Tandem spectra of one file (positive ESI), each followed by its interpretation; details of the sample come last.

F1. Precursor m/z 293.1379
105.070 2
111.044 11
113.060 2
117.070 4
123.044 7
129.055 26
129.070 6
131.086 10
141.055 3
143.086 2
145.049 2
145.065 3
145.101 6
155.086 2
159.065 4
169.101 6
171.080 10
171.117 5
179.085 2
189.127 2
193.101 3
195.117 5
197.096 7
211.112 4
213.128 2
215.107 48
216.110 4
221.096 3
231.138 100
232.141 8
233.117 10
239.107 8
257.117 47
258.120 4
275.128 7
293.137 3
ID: Ion C16H21O5+, likely [M+H]+ of C16H20O5; structure open. Confidence 0.84. Eluted at 249 s.
Peaks: 111.044 C6H7O2+; 123.044 C7H7O2+; 129.055 C6H9O3+; 129.070 C10H9+; 131.086 C10H11+; 145.101 C11H13+; 169.101 C13H13+; 171.080 C12H11O+; 171.117 C13H15+; 195.117 C15H15+ loss of CH6O5; 197.096 C14H13O+ loss of C2H8O4; 215.107 C14H15O2+ loss of C2H6O3; 231.138 C15H19O2+ loss of CH2O3; 233.117 C14H17O3+ loss of C2H4O2; 239.107 C16H15O2+ loss of 3 H2O; 257.117 C16H17O3+ loss of 2 H2O; 275.128 C16H19O4+ loss of H2O; 293.137 C16H21O5+ (precursor)

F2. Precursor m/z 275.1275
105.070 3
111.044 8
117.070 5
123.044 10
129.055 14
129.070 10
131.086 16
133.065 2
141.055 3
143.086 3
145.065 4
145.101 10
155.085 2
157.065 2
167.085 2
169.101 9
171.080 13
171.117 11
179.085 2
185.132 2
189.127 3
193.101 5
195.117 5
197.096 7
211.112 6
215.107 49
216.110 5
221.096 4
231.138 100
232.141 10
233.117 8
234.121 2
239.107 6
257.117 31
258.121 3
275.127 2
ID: Composition C16H19O4+; not identified further. Confidence 0.99. Eluted at 250 s.
Peaks: 111.044 C6H7O2+; 117.070 C9H9+; 123.044 C7H7O2+; 129.055 C6H9O3+; 129.070 C10H9+; 131.086 C10H11+; 145.101 C11H13+; 169.101 C13H13+; 171.080 C12H11O+; 171.117 C13H15+; 193.101 C15H13+ loss of CH6O4; 195.117 C15H15+ loss of CH4O4; 197.096 C14H13O+ loss of C2H6O3; 211.112 C15H15O+ loss of CH2O2 + H2O; 215.107 C14H15O2+ loss of C2H4O2; 231.138 C15H19O2+ loss of CO2; 233.117 C14H17O3+ loss of C2H2O; 239.107 C16H15O2+ loss of 2 H2O; 257.117 C16H17O3+ loss of H2O; 275.127 C16H19O4+ (precursor)

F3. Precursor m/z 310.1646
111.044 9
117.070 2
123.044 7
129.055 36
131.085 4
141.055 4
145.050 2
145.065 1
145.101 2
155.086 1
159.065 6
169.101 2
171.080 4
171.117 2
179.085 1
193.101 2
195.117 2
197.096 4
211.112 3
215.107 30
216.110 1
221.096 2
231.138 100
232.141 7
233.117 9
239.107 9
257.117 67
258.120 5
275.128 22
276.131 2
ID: Composition C16H24NO5+; not identified further. Confidence 0.91. Eluted at 250 s.
Peaks: 111.044 C6H7O2+; 123.044 C7H7O2+; 129.055 C6H9O3+; 141.055 C7H9O3+; 159.065 C7H11O4+; 197.096 C14H13O+; 215.107 C14H15O2+ loss of C2H9NO3; 231.138 C15H19O2+ loss of CH5NO3; 233.117 C14H17O3+ loss of C2H7NO2; 239.107 C16H15O2+ loss of H9NO3; 257.117 C16H17O3+ loss of 2 H2O + NH3; 275.128 C16H19O4+ loss of H2O + NH3

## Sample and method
Species: Streptomyces sp.
Acquired on: Q Exactive
Extract: methanol
Material: culture extract
Medium: ISP-2 agar
Time: 14 days
Method: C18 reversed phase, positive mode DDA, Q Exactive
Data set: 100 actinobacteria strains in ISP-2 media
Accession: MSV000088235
